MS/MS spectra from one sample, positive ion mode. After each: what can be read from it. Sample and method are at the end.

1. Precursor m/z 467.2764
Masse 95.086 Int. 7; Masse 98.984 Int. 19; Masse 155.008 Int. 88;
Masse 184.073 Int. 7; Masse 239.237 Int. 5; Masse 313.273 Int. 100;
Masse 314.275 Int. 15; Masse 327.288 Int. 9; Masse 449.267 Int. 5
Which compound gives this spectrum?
Ion formula C22H44O8P+; adduct and structure open. Likely class: Glycerophospholipids. It comes off at 7.1 min.
Fragment ions: 95.086: C7H11+; 98.984: H4O4P+; 155.008: C3H8O5P+; 313.273: C19H37O3+; 327.288: C20H39O3+

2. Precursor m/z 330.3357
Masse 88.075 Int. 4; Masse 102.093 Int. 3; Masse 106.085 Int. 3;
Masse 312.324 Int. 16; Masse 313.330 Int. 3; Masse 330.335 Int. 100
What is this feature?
Ion formula C20H44NO2+; adduct and structure open. It comes off at 7.1 min.
Fragment ions: 88.075: C4H10NO+; 106.085: C4H12NO2+; 312.324: C20H42NO+ (loss of H2O); 330.335: C20H44NO2+ precursor
Ranked candidates: eicosanoate, CCCCCCCCCCCCCCCCCCCC(=O)O as [M+NH4]+ 0.30; 18-(2-hydroxyethylamino)octadecan-7-ol, CCCCCCC(O)CCCCCCCCCCCNCCO as [M+H]+ 0.03; not listed 0.67

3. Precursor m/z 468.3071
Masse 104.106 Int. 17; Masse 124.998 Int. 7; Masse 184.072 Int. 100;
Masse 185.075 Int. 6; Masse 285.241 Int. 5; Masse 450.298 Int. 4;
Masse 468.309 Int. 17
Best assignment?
Fragments are those of a lysophosphatidylcholine. Mass fits LPC 14:0, C22H46NO7P, as [M+H]+. The spectrum gives chain length, not branching or attachment site. It comes off at 6.4 min.
Fragment ions: 104.106: C5H14NO+; 124.998: C2H6O4P+; 184.072: C5H15NO4P+; 285.241: C17H33O3+; 450.298: C22H45NO6P+ (loss of H2O); 468.309: C22H47NO7P+ precursor

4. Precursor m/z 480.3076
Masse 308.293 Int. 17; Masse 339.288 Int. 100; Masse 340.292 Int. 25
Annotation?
[M+H]+ of LPE 18:1, C23H46NO7P (rule-based lipid annotation). It comes off at 7.1 min.
Fragment ions: 308.293: C20H38NO+; 339.288: C21H39O3+

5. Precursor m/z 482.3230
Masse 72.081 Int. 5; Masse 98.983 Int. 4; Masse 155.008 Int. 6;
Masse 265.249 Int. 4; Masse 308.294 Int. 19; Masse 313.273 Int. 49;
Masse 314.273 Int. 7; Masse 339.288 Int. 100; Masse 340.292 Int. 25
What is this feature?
Likely formula C23H48NO7P ([M+H]+, ion C23H49NO7P+). It comes off at 7.1 min.
Fragment ions: 72.081: C4H10N+; 98.983: H4O4P+; 155.008: C3H8O5P+; 265.249: C18H33O+; 308.294: C20H38NO+; 313.273: C19H37O3+; 339.288: C21H39O3+

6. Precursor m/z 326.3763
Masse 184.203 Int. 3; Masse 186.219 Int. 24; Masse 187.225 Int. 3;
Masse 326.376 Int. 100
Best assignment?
[M]+ of C22H48N: Didecyl-dimethylammonium, CCCCCCCCCC[N+](C)(C)CCCCCCCCCC, or an isomer much like it. Likely class: Organonitrogen compounds. It comes off at 7.9 min.
Fragment ions: 184.203: C12H26N+; 186.219: C12H28N+; 326.376: C22H48N+ precursor
Ranked candidates for C22H48N [M]+: Didecyl-dimethylammonium, CCCCCCCCCC[N+](C)(C)CCCCCCCCCC 0.96; not listed 0.04

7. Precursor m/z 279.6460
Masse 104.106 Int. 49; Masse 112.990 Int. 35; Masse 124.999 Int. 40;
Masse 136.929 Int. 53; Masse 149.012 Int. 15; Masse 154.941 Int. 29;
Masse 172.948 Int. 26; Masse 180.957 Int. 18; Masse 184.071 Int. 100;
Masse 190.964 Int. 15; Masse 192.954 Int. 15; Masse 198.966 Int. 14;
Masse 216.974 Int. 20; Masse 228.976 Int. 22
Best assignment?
No annotation. It comes off at 6.8 min.

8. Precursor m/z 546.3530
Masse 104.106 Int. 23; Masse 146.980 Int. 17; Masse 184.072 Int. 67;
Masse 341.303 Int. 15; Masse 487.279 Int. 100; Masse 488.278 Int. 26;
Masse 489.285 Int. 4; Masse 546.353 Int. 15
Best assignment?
Tentative: LPC 18:0 (C26H54NO7P, [M+Na]+). Class: lysophosphatidylcholine. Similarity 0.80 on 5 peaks. It comes off at 7.7 min.
Fragment ions: 104.106: C5H14NO+; 146.980: C2H5NaO4P+; 341.303: C21H41O3+; 487.279: C23H45NaO7P+ (loss of C3H9N); 546.353: C26H54NNaO7P+ precursor

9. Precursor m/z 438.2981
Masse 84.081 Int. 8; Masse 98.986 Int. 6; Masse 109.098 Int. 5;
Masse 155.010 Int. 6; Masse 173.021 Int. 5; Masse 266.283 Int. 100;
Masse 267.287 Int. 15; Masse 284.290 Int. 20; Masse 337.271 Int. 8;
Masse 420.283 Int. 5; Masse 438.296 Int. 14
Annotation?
Level 3: C21H44NO6P | [M+H]+ | LPE O-16:1 or isomer. Double-bond position and branching are not determined. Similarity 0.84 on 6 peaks. It comes off at 7.2 min.
Fragment ions: 84.081: C5H10N+; 155.010: C3H8O5P+; 266.283: C18H36N+; 284.290: C18H38NO+; 420.283: C21H43NO5P+ (loss of H2O); 438.296: C21H45NO6P+ precursor

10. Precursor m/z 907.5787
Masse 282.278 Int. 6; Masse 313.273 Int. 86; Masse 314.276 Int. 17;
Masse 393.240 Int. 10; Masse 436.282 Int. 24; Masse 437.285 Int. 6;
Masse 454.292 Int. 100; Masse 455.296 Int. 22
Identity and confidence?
Ion formula C42H89N2O14P2+; adduct and structure open. It comes off at 7.0 min.
Fragment ions: 282.278: C18H36NO+

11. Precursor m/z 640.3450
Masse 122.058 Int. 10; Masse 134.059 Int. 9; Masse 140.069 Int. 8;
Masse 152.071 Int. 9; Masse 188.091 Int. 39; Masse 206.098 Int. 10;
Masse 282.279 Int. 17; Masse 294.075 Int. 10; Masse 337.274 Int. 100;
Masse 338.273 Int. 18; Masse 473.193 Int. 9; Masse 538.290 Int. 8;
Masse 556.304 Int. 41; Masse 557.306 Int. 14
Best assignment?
Likely formula C29H54NO12P ([M+H]+, ion C29H55NO12P+). It comes off at 6.7 min.
Fragment ions: 122.058: C7H8NO+; 134.059: C8H8NO+; 140.069: C7H10NO2+; 188.091: C8H14NO4+; 282.279: C18H36NO+; 294.075: C17H12NO4+; 538.290: C28H45NO7P+
Ranked candidates for C29H54NO12P [M+H]+: CCCCCC=CCC=CCCCCCCCC(=O)OCC(O)COP(=O)(O)OCCNCC1(O)OCC(O)C(O)C1O 0.44; CCCCCC=CCC=CCCCCCCCC(=O)OC(CO)COP(=O)(O)OCCNCC1(O)OCC(O)C(O)C1O 0.27; Hexosyl LPE 18:2, CCCCCC=CCC=CCCCCCCCC(=O)OC(CO)COP(=O)(O)OCCNC1OC(CO)C(O)C(O)C1O 0.06; not listed 0.23

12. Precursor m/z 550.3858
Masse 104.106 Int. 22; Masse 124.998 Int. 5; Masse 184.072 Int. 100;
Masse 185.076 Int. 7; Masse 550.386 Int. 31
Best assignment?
LPC 20:1, C28H56NO7P, [M+H]+; lysophosphatidylcholine by its class-specific fragments. It comes off at 7.8 min.
Fragment ions: 104.106: C5H14NO+; 184.072: C5H15NO4P+; 550.386: C28H57NO7P+ precursor

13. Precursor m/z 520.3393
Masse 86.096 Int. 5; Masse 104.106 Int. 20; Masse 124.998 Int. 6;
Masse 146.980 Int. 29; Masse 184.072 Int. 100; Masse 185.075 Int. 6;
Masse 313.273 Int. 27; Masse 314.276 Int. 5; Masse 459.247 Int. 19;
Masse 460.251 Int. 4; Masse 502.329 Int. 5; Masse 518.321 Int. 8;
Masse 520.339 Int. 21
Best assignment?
Likely formula C26H50NO7P ([M+H]+, ion C26H51NO7P+). Likely class: Glycerophospholipids. It comes off at 6.9 min.
Fragment ions: 86.096: C5H12N+; 104.106: C5H14NO+; 124.998: C2H6O4P+; 184.072: C5H15NO4P+; 313.273: C19H37O3+; 502.329: C26H49NO6P+ (loss of H2O); 520.339: C26H51NO7P+ precursor

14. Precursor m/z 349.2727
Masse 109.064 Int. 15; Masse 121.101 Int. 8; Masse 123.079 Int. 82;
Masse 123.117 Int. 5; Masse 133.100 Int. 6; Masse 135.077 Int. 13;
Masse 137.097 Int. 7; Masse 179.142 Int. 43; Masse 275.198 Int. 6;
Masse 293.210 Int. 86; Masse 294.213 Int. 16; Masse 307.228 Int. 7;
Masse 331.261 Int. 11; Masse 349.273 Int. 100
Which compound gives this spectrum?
Ion formula C22H37O3+; adduct and structure open. It comes off at 8.7 min.
Fragment ions: 109.064: C7H9O+; 121.101: C9H13+; 123.079: C8H11O+; 133.100: C10H13+; 179.142: C12H19O+; 275.198: C18H27O2+ (loss of C4H10O); 293.210: C18H29O3+ (loss of C4H8); 331.261: C22H35O2+ (loss of H2O); 349.273: C22H37O3+ precursor

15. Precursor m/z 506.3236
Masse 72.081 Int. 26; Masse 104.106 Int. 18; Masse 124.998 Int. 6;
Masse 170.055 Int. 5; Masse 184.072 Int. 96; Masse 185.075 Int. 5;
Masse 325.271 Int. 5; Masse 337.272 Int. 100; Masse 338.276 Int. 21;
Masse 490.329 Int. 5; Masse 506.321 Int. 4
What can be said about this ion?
LPC 17:2, C25H48NO7P, [M+H]+; lysophosphatidylcholine by its class-specific fragments. Double-bond position and branching are not determined. It comes off at 6.9 min.
Fragment ions: 72.081: C4H10N+; 104.106: C5H14NO+; 124.998: C2H6O4P+; 170.055: C4H13NO4P+; 184.072: C5H15NO4P+; 325.271: C20H37O3+; 337.272: C21H37O3+; 506.321: C25H49NO7P+ precursor

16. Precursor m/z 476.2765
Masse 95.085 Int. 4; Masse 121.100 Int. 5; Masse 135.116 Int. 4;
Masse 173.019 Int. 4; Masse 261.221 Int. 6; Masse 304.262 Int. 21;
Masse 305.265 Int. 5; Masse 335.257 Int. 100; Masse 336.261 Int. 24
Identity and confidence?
Fragments are those of a lysophosphatidylethanolamine. Mass fits LPE 18:3, C23H42NO7P, as [M+H]+. Double-bond position and branching are not determined. It comes off at 6.5 min.
Fragment ions: 95.085: C7H11+; 121.100: C9H13+; 135.116: C10H15+; 173.019: C3H10O6P+; 261.221: C18H29O+; 304.262: C20H34NO+; 335.257: C21H35O3+

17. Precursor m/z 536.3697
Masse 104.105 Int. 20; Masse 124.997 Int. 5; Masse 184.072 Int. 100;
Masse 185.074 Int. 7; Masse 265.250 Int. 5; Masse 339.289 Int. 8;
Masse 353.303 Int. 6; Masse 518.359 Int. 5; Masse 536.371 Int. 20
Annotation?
Lipid: LPC 19:1 (C27H54NO7P, [M+H]+). It comes off at 7.5 min.
Fragment ions: 104.105: C5H14NO+; 184.072: C5H15NO4P+; 265.250: C18H33O+; 353.303: C22H41O3+; 518.359: C27H53NO6P+ (loss of H2O); 536.371: C27H55NO7P+ precursor

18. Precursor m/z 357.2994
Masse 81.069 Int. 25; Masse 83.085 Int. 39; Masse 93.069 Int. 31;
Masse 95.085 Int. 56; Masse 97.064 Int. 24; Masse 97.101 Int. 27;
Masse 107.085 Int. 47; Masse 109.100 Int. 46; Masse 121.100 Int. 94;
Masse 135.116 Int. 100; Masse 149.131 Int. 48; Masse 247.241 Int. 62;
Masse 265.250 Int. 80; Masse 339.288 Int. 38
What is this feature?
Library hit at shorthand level: MG 18:1 | C21H40O4 | [M+H]+. It comes off at 8.6 min.
Fragment ions: 81.069: C6H9+; 83.085: C6H11+; 93.069: C7H9+; 95.085: C7H11+; 97.064: C6H9O+; 97.101: C7H13+; 107.085: C8H11+; 109.100: C8H13+; 121.100: C9H13+; 135.116: C10H15+; 149.131: C11H17+; 247.241: C18H31+; 265.250: C18H33O+ (loss of C3H8O3); 339.288: C21H39O3+ (loss of H2O)

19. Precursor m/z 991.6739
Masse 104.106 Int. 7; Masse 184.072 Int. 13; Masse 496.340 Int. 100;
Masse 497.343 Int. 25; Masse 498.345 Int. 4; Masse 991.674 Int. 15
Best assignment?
Ion formula C48H101N2O14P2+; adduct and structure open. Likely class: Glycerophospholipids. It comes off at 7.1 min.
Fragment ions: 104.106: C5H14NO+; 184.072: C5H15NO4P+; 991.674: C48H101N2O14P2+ precursor

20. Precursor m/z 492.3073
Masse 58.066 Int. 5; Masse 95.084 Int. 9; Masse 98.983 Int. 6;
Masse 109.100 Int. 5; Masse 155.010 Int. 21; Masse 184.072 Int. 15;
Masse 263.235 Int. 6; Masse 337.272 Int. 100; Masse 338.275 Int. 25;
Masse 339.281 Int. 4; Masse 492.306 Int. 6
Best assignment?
Likely formula C24H46NO7P ([M+H]+, ion C24H47NO7P+). Likely class: Glycerophospholipids. It comes off at 6.9 min.
Fragment ions: 95.084: C7H11+; 98.983: H4O4P+; 109.100: C8H13+; 155.010: C3H8O5P+; 184.072: C5H15NO4P+; 263.235: C18H31O+; 337.272: C21H37O3+; 492.306: C24H47NO7P+ precursor
Ranked candidates for C24H46NO7P [M+H]+: CCCCCC=CCC=CCCCCCCCC(=O)OCC(O)COP(=O)(O)OCCNC (in silico) 0.20; not listed 0.80

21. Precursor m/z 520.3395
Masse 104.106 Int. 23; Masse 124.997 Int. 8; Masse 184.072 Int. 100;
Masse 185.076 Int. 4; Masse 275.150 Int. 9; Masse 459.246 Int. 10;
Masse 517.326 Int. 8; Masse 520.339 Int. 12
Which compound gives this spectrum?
Likely formula C26H50NO7P ([M+H]+, ion C26H51NO7P+). Likely class: Glycerophospholipids. It comes off at 7.4 min.
Fragment ions: 104.106: C5H14NO+; 184.072: C5H15NO4P+; 520.339: C26H51NO7P+ precursor

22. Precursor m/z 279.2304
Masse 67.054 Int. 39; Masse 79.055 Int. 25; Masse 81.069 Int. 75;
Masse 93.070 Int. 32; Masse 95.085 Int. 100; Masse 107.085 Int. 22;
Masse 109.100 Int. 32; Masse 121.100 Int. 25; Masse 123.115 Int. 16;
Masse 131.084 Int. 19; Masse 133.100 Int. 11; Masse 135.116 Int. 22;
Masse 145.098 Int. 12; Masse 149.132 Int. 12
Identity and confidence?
Ion formula C18H31O2+; adduct and structure open. Likely class: Fatty Acyls. It comes off at 7.1 min.
Fragment ions: 67.054: C5H7+; 79.055: C6H7+; 81.069: C6H9+; 93.070: C7H9+; 95.085: C7H11+; 107.085: C8H11+; 109.100: C8H13+; 121.100: C9H13+; 123.115: C9H15+; 131.084: C10H11+; 133.100: C10H13+; 135.116: C10H15+; 149.132: C11H17+

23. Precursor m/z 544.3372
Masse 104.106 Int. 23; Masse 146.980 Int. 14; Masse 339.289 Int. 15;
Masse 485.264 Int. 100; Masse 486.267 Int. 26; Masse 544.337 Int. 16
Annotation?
Likely formula C26H52NO7P ([M+Na]+, ion C26H52NNaO7P+). Likely class: Glycerophospholipids. It comes off at 7.2 min.
Fragment ions: 104.106: C5H14NO+; 146.980: C2H5NaO4P+; 339.289: C21H39O3+; 485.264: C23H43NaO7P+ (loss of C3H9N); 544.337: C26H52NNaO7P+ precursor

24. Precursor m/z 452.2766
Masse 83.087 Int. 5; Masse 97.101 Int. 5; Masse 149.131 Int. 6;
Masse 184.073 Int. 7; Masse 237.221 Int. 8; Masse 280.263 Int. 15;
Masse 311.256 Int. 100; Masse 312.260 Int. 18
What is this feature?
Ion formula C21H43NO7P+; adduct and structure open. It comes off at 6.6 min.
Fragment ions: 97.101: C7H13+; 149.131: C11H17+; 237.221: C16H29O+; 280.263: C18H34NO+; 311.256: C19H35O3+

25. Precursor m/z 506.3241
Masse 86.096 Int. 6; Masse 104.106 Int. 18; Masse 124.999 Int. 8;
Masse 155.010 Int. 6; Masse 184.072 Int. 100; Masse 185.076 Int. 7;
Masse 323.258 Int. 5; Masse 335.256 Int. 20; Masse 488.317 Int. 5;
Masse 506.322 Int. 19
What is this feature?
lysophosphatidylcholine; LPC 17:2; C25H48NO7P; [M+H]+. Double-bond position and branching are not determined. It comes off at 6.6 min.
Fragment ions: 86.096: C5H12N+; 104.106: C5H14NO+; 124.999: C2H6O4P+; 155.010: C3H8O5P+; 184.072: C5H15NO4P+; 335.256: C21H35O3+; 506.322: C25H49NO7P+ precursor

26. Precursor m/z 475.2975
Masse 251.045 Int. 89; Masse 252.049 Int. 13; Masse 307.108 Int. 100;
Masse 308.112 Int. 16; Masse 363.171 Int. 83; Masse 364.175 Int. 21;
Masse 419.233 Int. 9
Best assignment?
Likely formula C28H43O4P ([M+H]+, ion C28H44O4P+). Likely class: Organic phosphoric acids and derivatives. It comes off at 8.2 min.
Fragment ions: 307.108: C16H20O4P+; 363.171: C20H28O4P+; 419.233: C24H36O4P+ (loss of C4H8)
Ranked candidates for C28H43O4P [M+H]+: bis(2,4-ditert-butylphenyl) hydrogen phosphate, CC(C)(C)c1ccc(OP(=O)(O)Oc2ccc(C(C)(C)C)cc2C(C)(C)C)c(C(C)(C)C)c1 0.30; bis(2,6-ditert-butylphenyl) hydrogen phosphate, CC(C)(C)c1cccc(C(C)(C)C)c1OP(=O)(O)Oc1c(C(C)(C)C)cccc1C(C)(C)C 0.07; CC(C)(C)CC(C)(C)c1ccc(OP(=O)(O)Oc2ccc(C(C)(C)CC(C)(C)C)cc2)cc1 0.04; bis(3,5-ditert-butylphenyl) hydrogen phosphate, CC(C)(C)c1cc(OP(=O)(O)Oc2cc(C(C)(C)C)cc(C(C)(C)C)c2)cc(C(C)(C)C)c1 0.03; not listed 0.56

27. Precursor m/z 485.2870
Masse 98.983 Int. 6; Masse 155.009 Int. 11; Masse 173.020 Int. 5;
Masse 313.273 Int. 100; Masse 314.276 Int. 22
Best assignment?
LPG 16:0, C22H45O9P, [M+H]+ (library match). Branching and the place of the chain on the backbone are not determined. Belongs to lysophosphatidylglycerol. It comes off at 7.1 min.
Fragment ions: 155.009: C3H8O5P+; 173.020: C3H10O6P+; 313.273: C19H37O3+

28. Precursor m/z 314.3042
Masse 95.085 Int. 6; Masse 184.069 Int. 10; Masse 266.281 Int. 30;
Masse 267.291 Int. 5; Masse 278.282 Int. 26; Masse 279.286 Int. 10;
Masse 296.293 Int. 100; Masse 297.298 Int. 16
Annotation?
Likely formula C19H39NO2 ([M+H]+, ion C19H40NO2+). It comes off at 6.9 min.
Fragment ions: 95.085: C7H11+; 266.281: C18H36N+ (loss of CH4O2); 278.282: C19H36N+ (loss of 2 H2O); 296.293: C19H38NO+ (loss of H2O)

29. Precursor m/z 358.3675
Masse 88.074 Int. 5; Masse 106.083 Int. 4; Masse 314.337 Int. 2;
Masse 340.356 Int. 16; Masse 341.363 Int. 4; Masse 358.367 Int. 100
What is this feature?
Ion formula C22H48NO2+; adduct and structure open. It comes off at 7.8 min.
Fragment ions: 314.337: C20H44NO+ (loss of C2H4O); 340.356: C22H46NO+ (loss of H2O); 358.367: C22H48NO2+ precursor

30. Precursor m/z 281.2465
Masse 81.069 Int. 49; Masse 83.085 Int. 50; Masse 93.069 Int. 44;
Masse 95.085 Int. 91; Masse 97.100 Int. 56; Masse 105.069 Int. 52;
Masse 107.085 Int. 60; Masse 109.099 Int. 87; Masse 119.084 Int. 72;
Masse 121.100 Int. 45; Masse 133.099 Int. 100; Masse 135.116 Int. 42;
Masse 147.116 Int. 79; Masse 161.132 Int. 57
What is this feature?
Ion formula C18H33O2+; adduct and structure open. Likely class: Fatty Acyls. It comes off at 8.6 min.
Fragment ions: 81.069: C6H9+; 83.085: C6H11+; 93.069: C7H9+; 95.085: C7H11+; 97.100: C7H13+; 105.069: C8H9+; 107.085: C8H11+; 109.099: C8H13+; 119.084: C9H11+; 121.100: C9H13+; 133.099: C10H13+; 135.116: C10H15+; 147.116: C11H15+

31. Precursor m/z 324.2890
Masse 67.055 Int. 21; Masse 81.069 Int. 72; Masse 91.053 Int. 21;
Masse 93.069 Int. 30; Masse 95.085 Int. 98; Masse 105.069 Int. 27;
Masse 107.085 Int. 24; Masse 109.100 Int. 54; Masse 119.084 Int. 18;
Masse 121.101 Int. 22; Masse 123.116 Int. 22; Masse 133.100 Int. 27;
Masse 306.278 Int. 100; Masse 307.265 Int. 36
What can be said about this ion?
Ion formula C20H38NO2+; adduct and structure open. It comes off at 7.7 min.
Fragment ions: 67.055: C5H7+; 81.069: C6H9+; 91.053: C7H7+; 93.069: C7H9+; 95.085: C7H11+; 105.069: C8H9+; 107.085: C8H11+; 109.100: C8H13+; 119.084: C9H11+; 121.101: C9H13+; 123.116: C9H15+; 133.100: C10H13+; 306.278: C20H36NO+ (loss of H2O)

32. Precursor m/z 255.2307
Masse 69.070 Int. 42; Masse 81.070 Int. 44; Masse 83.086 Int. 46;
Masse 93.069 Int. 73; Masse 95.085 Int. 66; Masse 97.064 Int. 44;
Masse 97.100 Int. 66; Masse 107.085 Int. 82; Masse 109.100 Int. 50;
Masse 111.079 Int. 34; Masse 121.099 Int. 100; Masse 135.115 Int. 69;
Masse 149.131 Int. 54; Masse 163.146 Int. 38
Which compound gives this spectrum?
Ion formula C16H31O2+; adduct and structure open. It comes off at 8.4 min.
Fragment ions: 69.070: C5H9+; 81.070: C6H9+; 83.086: C6H11+; 93.069: C7H9+; 95.085: C7H11+; 97.064: C6H9O+; 97.100: C7H13+; 107.085: C8H11+; 109.100: C8H13+; 111.079: C7H11O+; 121.099: C9H13+; 135.115: C10H15+

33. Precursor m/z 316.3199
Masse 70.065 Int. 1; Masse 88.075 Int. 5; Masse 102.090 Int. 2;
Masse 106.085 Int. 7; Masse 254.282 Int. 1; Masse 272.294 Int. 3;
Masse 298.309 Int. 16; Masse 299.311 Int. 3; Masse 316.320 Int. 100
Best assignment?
Ion formula C19H42NO2+; adduct and structure open. It comes off at 6.8 min.
Fragment ions: 254.282: C17H36N+ (loss of C2H6O2); 272.294: C17H38NO+ (loss of C2H4O); 298.309: C19H40NO+ (loss of H2O); 316.320: C19H42NO2+ precursor

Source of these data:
Source given for the study: food metagenome
MS platform: maXis
Material: Bechamel Lasagna
Extract: ethanol-water (19:1)
Food source: complex
Method: C18 reverse phase UHPLC, maXis Impact HD, ESI positive, LC-MS/MS
Study: GFOP - Food - Italy - Italy plate1
